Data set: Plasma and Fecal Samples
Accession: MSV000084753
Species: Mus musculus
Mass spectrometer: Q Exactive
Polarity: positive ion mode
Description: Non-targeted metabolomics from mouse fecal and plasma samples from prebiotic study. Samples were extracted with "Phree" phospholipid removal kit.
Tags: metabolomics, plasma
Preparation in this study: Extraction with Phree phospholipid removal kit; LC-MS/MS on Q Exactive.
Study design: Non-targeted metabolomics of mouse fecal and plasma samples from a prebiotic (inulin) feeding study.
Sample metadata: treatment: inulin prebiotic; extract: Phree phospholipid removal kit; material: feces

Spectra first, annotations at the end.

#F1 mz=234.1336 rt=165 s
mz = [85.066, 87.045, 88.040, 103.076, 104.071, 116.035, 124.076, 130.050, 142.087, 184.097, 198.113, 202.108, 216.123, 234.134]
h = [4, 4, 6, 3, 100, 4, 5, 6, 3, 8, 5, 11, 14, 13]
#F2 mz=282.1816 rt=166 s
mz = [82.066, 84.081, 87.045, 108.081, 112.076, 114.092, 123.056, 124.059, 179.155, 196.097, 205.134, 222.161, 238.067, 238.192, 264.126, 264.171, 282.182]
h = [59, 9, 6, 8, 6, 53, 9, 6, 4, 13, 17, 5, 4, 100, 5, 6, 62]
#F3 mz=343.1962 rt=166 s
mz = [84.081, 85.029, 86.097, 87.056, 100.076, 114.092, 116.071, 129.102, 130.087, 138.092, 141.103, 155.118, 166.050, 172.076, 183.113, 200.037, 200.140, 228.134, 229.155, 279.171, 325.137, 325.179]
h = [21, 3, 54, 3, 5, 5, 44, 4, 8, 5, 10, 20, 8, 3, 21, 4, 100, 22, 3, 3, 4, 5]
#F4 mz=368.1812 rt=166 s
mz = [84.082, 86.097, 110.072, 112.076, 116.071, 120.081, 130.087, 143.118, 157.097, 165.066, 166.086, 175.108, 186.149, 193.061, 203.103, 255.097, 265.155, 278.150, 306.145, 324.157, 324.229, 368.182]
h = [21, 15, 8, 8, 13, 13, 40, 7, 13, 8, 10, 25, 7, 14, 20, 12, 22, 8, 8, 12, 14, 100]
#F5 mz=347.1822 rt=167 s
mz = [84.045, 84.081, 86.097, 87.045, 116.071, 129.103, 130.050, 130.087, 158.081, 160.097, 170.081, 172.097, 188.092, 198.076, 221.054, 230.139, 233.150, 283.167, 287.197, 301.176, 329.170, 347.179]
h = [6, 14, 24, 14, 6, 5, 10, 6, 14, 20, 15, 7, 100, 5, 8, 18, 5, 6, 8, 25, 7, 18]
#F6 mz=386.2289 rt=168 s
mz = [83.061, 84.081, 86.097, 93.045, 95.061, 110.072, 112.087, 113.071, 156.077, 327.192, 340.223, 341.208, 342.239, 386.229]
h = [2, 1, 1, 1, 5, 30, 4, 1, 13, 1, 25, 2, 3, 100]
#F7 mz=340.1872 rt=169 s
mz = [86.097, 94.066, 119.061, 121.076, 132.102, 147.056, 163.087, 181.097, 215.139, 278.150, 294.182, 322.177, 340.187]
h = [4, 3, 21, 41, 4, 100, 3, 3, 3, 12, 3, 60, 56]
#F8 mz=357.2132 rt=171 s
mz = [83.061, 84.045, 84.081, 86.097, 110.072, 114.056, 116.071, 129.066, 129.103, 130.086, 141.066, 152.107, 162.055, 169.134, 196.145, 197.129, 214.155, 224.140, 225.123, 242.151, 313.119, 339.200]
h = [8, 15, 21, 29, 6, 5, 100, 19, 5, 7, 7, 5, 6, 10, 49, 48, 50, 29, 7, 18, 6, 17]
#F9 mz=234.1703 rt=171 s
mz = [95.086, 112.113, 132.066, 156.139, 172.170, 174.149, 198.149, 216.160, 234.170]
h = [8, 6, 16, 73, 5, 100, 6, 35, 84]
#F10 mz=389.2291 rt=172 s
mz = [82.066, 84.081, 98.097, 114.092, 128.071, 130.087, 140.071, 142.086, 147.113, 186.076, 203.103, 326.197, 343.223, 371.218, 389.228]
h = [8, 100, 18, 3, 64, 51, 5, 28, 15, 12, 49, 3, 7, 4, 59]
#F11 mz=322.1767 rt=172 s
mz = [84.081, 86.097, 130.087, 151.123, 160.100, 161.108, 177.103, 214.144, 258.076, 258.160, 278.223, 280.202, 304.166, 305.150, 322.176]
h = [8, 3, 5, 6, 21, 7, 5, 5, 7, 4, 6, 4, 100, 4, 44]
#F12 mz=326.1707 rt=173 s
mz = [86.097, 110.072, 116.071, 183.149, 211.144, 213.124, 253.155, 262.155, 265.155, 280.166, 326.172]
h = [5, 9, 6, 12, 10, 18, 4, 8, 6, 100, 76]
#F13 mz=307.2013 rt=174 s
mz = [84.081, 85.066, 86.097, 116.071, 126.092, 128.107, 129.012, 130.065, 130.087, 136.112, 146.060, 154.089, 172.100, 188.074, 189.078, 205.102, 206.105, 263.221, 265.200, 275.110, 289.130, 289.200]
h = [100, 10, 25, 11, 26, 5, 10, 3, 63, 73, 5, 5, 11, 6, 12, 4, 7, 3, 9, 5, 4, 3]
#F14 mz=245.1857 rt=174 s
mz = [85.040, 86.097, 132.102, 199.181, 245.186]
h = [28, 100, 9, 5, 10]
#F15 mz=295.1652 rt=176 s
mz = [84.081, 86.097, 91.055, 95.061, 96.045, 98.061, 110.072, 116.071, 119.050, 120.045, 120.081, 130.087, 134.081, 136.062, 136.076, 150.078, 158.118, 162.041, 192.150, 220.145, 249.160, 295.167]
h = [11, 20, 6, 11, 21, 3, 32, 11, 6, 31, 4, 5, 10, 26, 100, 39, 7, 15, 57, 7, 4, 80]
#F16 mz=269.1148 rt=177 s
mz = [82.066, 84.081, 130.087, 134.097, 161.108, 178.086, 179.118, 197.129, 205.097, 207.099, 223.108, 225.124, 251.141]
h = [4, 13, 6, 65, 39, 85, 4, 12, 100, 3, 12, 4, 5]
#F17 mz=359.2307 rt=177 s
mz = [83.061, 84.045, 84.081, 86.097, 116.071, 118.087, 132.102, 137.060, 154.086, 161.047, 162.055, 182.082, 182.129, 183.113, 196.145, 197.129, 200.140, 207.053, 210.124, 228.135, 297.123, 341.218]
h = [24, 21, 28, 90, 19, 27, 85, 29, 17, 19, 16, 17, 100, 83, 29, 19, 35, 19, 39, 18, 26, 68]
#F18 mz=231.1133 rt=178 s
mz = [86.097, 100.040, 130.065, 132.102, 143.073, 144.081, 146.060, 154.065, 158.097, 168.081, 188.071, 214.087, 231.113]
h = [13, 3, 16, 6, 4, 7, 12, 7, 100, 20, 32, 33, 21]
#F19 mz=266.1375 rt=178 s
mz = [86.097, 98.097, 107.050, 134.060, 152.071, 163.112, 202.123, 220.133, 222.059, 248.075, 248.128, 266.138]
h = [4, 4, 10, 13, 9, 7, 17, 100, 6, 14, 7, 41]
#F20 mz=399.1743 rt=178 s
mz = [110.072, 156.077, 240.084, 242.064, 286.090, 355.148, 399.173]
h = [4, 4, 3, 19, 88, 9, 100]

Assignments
F1 (234.1336): Ion formula C10H20NO5+; adduct and structure open. Class: Carboxylic acids and derivatives.
Fragment ions: 85.066 = C5H9O+; 88.040 = C3H6NO2+; 104.071 = C4H10NO2+; 116.035 = C4H6NO3+; 124.076 = C7H10NO+; 130.050 = C5H8NO3+; 184.097 = C9H14NO3+ (CH6O2 lost); 198.113 = C10H16NO3+ (2 H2O lost); 202.108 = C9H16NO4+ (CH4O lost); 216.123 = C10H18NO4+ (H2O lost); 234.134 = precursor
F2 (282.1816): Ion formula probably C14H24N3O3+. Another ion of the same compound would help confirm this.
Fragment ions: 82.066 = C5H8N+; 84.081 = C5H10N+; 87.045 = C4H7O2+; 108.081 = C7H10N+; 112.076 = C6H10NO+; 114.092 = C6H12NO+; 123.056 = C6H7N2O+; 196.097 = C10H14NO3+ (C4H10N2 lost); 205.134 = C12H17N2O+ (C2H7NO2 lost); 222.161 = C12H20N3O+ (C2H4O2 lost); 238.192 = C13H24N3O+ (CO2 lost); 264.171 = C14H22N3O2+ (H2O lost); 282.182 = precursor
F3 (343.1962): Ion C15H27N4O5+, likely [M+H]+ of C15H26N4O5; structure open. (p = 0.90).
Fragment ions: 84.081 = C5H10N+; 86.097 = C5H12N+; 100.076 = C5H10NO+; 114.092 = C6H12NO+; 116.071 = C5H10NO2+; 130.087 = C6H12NO2+; 138.092 = C8H12NO+; 141.103 = C7H13N2O+; 155.118 = C8H15N2O+; 166.050 = C8H8NO3+; 183.113 = C9H15N2O2+; 200.140 = C9H18N3O2+; 228.134 = C10H18N3O3+
F4 (368.1812): Ion C17H26N3O6+, likely [M+H]+ of C17H25N3O6; structure open.
Fragment ions: 84.082 = C5H10N+; 86.097 = C5H12N+; 110.072 = C5H8N3+; 112.076 = C6H10NO+; 116.071 = C5H10NO2+; 120.081 = C8H10N+; 130.087 = C6H12NO2+; 143.118 = C7H15N2O+; 157.097 = C7H13N2O2+; 165.066 = C8H9N2O2+; 166.086 = C9H12NO2+; 175.108 = C7H15N2O3+; 186.149 = C10H20NO2+; 193.061 = C9H9N2O3+; 203.103 = C8H15N2O4+; 255.097 = C11H15N2O5+; 265.155 = C14H21N2O3+; 278.150 = C14H20N3O3+ (C3H6O3 lost); 306.145 = C15H20N3O4+ (C2H6O2 lost); 324.157 = C15H22N3O5+ (C2H4O lost); 368.182 = precursor
F5 (347.1822): Ion C15H27N2O7+, likely [M+H]+ of C15H26N2O7; structure open.
Fragment ions: 84.045 = C4H6NO+; 84.081 = C5H10N+; 86.097 = C5H12N+; 87.045 = C4H7O2+; 116.071 = C5H10NO2+; 129.103 = C6H13N2O+; 130.050 = C5H8NO3+; 130.087 = C6H12NO2+; 158.081 = C7H12NO3+; 160.097 = C7H14NO3+; 170.081 = C8H12NO3+; 172.097 = C8H14NO3+; 188.092 = C8H14NO4+; 198.076 = C9H12NO4+; 230.139 = C11H20NO4+; 233.150 = C10H21N2O4+; 283.167 = C14H23N2O4+ (CH2O2 + H2O lost); 301.176 = C14H25N2O5+ (CH2O2 lost); 329.170 = C15H25N2O6+ (H2O lost); 347.179 = precursor
F6 (386.2289): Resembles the [M+H]+ spectrum of a known compound (CCCCCC(C)NC(Cc1cnc[nH]1)C(=O)O, m/z 254.1863); the precursor differs by +C5H8O4. (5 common, 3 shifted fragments) So [M+H]+ of C18H31N3O6.
Fragment ions: 83.061 = C4H7N2+; 93.045 = C5H5N2+; 95.061 = C5H7N2+; 110.072 = C5H8N3+; 112.087 = C5H10N3+; 156.077 = C6H10N3O2+; 340.223 = C17H30N3O4+ (CH2O2 lost); 342.239 = C17H32N3O4+ (CO2 lost); 386.229 = precursor
F7 (340.1872): Ion C16H26N3O5+, likely [M+H]+ of C16H25N3O5; structure open. Class: Carboxylic acids and derivatives. (p = 0.87).
Fragment ions: 86.097 = C5H12N+; 119.061 = C7H7N2+; 121.076 = C7H9N2+; 132.102 = C6H14NO2+; 147.056 = C8H7N2O+; 278.150 = C14H20N3O3+ (C2H6O2 lost); 322.177 = C16H24N3O4+ (H2O lost); 340.187 = precursor
F8 (357.2132): Ion C16H29N4O5+, likely [M+H]+ of C16H28N4O5; structure open. (p = 0.98).
Candidates for C16H28N4O5 [M+H]+, with the chance of each: Gln-Leu-Pro, CC(C)CC(NC(=O)C(N)CCC(N)=O)C(=O)N1CCCC1C(=O)O 0.46; Gln-Ile-Pro, CCC(C)C(NC(=O)C(N)CCC(N)=O)C(=O)N1CCCC1C(=O)O 0.12; none of these 0.42
Fragment ions: 83.061 = C4H7N2+; 84.045 = C4H6NO+; 84.081 = C5H10N+; 86.097 = C5H12N+; 110.072 = C5H8N3+; 114.056 = C5H8NO2+; 116.071 = C5H10NO2+; 129.066 = C5H9N2O2+; 129.103 = C6H13N2O+; 130.086 = C6H12NO2+; 141.066 = C6H9N2O2+; 152.107 = C9H14NO+; 162.055 = C9H8NO2+; 169.134 = C9H17N2O+; 196.145 = C10H18N3O+; 197.129 = C10H17N2O2+; 214.155 = C10H20N3O2+; 224.140 = C11H18N3O2+; 225.123 = C11H17N2O3+; 242.151 = C11H20N3O3+
F9 (234.1703): Ion C11H24NO4+, likely [M+H]+ of C11H23NO4; structure open. (p = 0.98).
Candidates for C11H23NO4 [M+H]+, with the chance of each: CCCCCC(O)C(CC(=O)O)NCCO (in silico) 0.10; none of these 0.90
Fragment ions: 95.086 = C7H11+; 112.113 = C7H14N+; 132.066 = C5H10NO3+; 156.139 = C9H18NO+ (C2H6O3 lost); 172.170 = C10H22NO+ (CH2O3 lost); 174.149 = C9H20NO2+ (C2H4O2 lost); 198.149 = C11H20NO2+ (2 H2O lost); 216.160 = C11H22NO3+ (H2O lost); 234.170 = precursor
F10 (389.2291): Ion C18H33N2O7+, likely [M+H]+ of C18H32N2O7; structure open. (p = 0.95).
Fragment ions: 82.066 = C5H8N+; 84.081 = C5H10N+; 98.097 = C6H12N+; 128.071 = C6H10NO2+; 130.087 = C6H12NO2+; 140.071 = C7H10NO2+; 142.086 = C7H12NO2+; 147.113 = C6H15N2O2+; 186.076 = C8H12NO4+; 203.103 = C8H15N2O4+; 343.223 = C17H31N2O5+ (CH2O2 lost); 389.228 = precursor
F11 (322.1767): Ion formula C16H24N3O4+; adduct and structure open.
Fragment ions: 84.081 = C5H10N+; 130.087 = C6H12NO2+; 151.123 = C9H15N2+; 160.100 = C10H12N2+•; 161.108 = C10H13N2+; 177.103 = C10H13N2O+; 214.144 = C11H20NO3+; 258.160 = C15H20N3O+ (CH2O2 + H2O lost); 304.166 = C16H22N3O3+ (H2O lost); 305.150 = C16H21N2O4+ (NH3 lost); 322.176 = precursor
F12 (326.1707): Ion formula C15H24N3O5+; adduct and structure open. Class: Carboxylic acids and derivatives.
Fragment ions: 86.097 = C5H12N+; 110.072 = C5H8N3+; 116.071 = C5H10NO2+; 183.149 = C10H19N2O+; 211.144 = C11H19N2O2+; 213.124 = C10H17N2O3+; 262.155 = C14H20N3O2+ (CH2O2 + H2O lost); 265.155 = C14H21N2O3+ (CH3NO2 lost); 280.166 = C14H22N3O3+ (CH2O2 lost); 326.172 = precursor
F13 (307.2013): Ion C17H27N2O3+, likely [M+H]+ of C17H26N2O3; structure open. (p = 0.94).
Candidates for C17H26N2O3 [M+H]+, with the chance of each: CC(=O)NC(CCCCNCCCc1ccccc1)C(=O)O (in silico) 0.19; none of these 0.81
Fragment ions: 84.081 = C5H10N+; 85.066 = C5H9O+; 86.097 = C5H12N+; 116.071 = C5H10NO2+; 126.092 = C7H12NO+; 128.107 = C7H14NO+; 130.087 = C6H12NO2+; 136.112 = C9H14N+; 146.060 = C9H8NO+; 172.100 = C11H12N2+•; 189.078 = C11H11NO2+•
F14 (245.1857): Ion C12H25N2O3+, likely [M+H]+ of C12H24N2O3; structure open. (p = 0.99).
Candidates for C12H24N2O3 [M+H]+, with the chance of each: H-Leu-Ile-OH, CCC(C)C(NC(=O)C(N)CC(C)C)C(=O)O 0.08; Leucylleucine, CC(C)CC(N)C(=O)NC(CC(C)C)C(=O)O 0.05; none of these 0.87
Fragment ions: 85.040 = C3H5N2O+; 86.097 = C5H12N+; 132.102 = C6H14NO2+; 199.181 = C11H23N2O+ (CH2O2 lost); 245.186 = precursor
F15 (295.1652): Ion C15H23N2O4+, likely [M+H]+ of C15H22N2O4; structure open. Class: Carboxylic acids and derivatives. (p = 0.90).
Fragment ions: 84.081 = C5H10N+; 86.097 = C5H12N+; 91.055 = C7H7+; 95.061 = C5H7N2+; 96.045 = C5H6NO+; 116.071 = C5H10NO2+; 119.050 = C8H7O+; 120.045 = C7H6NO+; 130.087 = C6H12NO2+; 134.081 = C5H12NO3+; 136.076 = C8H10NO+; 158.118 = C8H16NO2+; 249.160 = C14H21N2O2+ (CH2O2 lost); 295.167 = precursor
F16 (269.1148): Ion C12H17N2O5+, likely [M+H]+ of C12H16N2O5; structure open. Class: Carboxylic acids and derivatives. (p = 0.98).
Candidates for C12H16N2O5 [M+H]+, with the chance of each: NC(CCCCn1c(C=O)ccc1C(=O)O)C(=O)O (in silico) 0.18; none of these 0.82
Fragment ions: 82.066 = C5H8N+; 84.081 = C5H10N+; 130.087 = C6H12NO2+; 134.097 = C9H12N+; 161.108 = C10H13N2+; 178.086 = C10H12NO2+ (C2H5NO3 lost); 179.118 = C10H15N2O+ (C2H2O4 lost); 197.129 = C10H17N2O2+ (C2O3 lost); 205.097 = C11H13N2O2+ (CH2O2 + H2O lost); 223.108 = C11H15N2O3+ (CH2O2 lost)
F17 (359.2307): Ion C16H31N4O5+, likely [M+H]+ of C16H30N4O5; structure open. (p = 0.99).
Fragment ions: 83.061 = C4H7N2+; 84.045 = C4H6NO+; 84.081 = C5H10N+; 86.097 = C5H12N+; 116.071 = C5H10NO2+; 118.087 = C5H12NO2+; 132.102 = C6H14NO2+; 137.060 = C8H9O2+; 154.086 = C8H12NO2+; 161.047 = C9H7NO2+•; 162.055 = C9H8NO2+; 182.082 = C9H12NO3+; 182.129 = C9H16N3O+; 183.113 = C9H15N2O2+; 196.145 = C10H18N3O+; 197.129 = C10H17N2O2+; 200.140 = C9H18N3O2+; 210.124 = C10H16N3O2+; 228.135 = C10H18N3O3+; 341.218 = C16H29N4O4+ (H2O lost)
F18 (231.1133): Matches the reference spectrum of Tetrahydroharman-3-carboxylic acid. Formula C13H14N2O2, ion [M+H]+, structure CC1NC(C(=O)O)Cc2c1[nH]c1ccccc21.
Fragment ions: 130.065 = C9H8N+ indolylmethyl (quinolinium); 144.081 = C10H10N+ (C3H5NO2 lost); 146.060 = C9H8NO+ (C4H7NO lost); 154.065 = C11H8N+ (C2H7NO2 lost); 158.097 = C11H12N+ (C2H3NO2 lost); 168.081 = C12H10N+ (CH5NO2 lost); 188.071 = C11H10NO2+ (C2H5N lost); 214.087 = C13H12NO2+ (NH3 lost); 231.113 = precursor
F19 (266.1375): Ion formula C14H20NO4+; adduct and structure open.
Fragment ions: 107.050 = C7H7O+; 134.060 = C8H8NO+; 152.071 = C8H10NO2+; 163.112 = C11H15O+; 202.123 = C13H16NO+ (CH2O2 + H2O lost); 220.133 = C13H18NO2+ (CH2O2 lost); 248.128 = C14H18NO3+ (H2O lost); 266.138 = precursor
F20 (399.1743): Ion C16H28N2NaO8+, likely [M+Na]+ of C16H28N2O8; structure open. Another ion of the same compound would help confirm this.
Fragment ions: 242.064 = C8H13NNaO6+; 286.090 = C10H17NNaO7+; 355.148 = C14H24N2NaO7+ (C2H4O lost); 399.173 = precursor
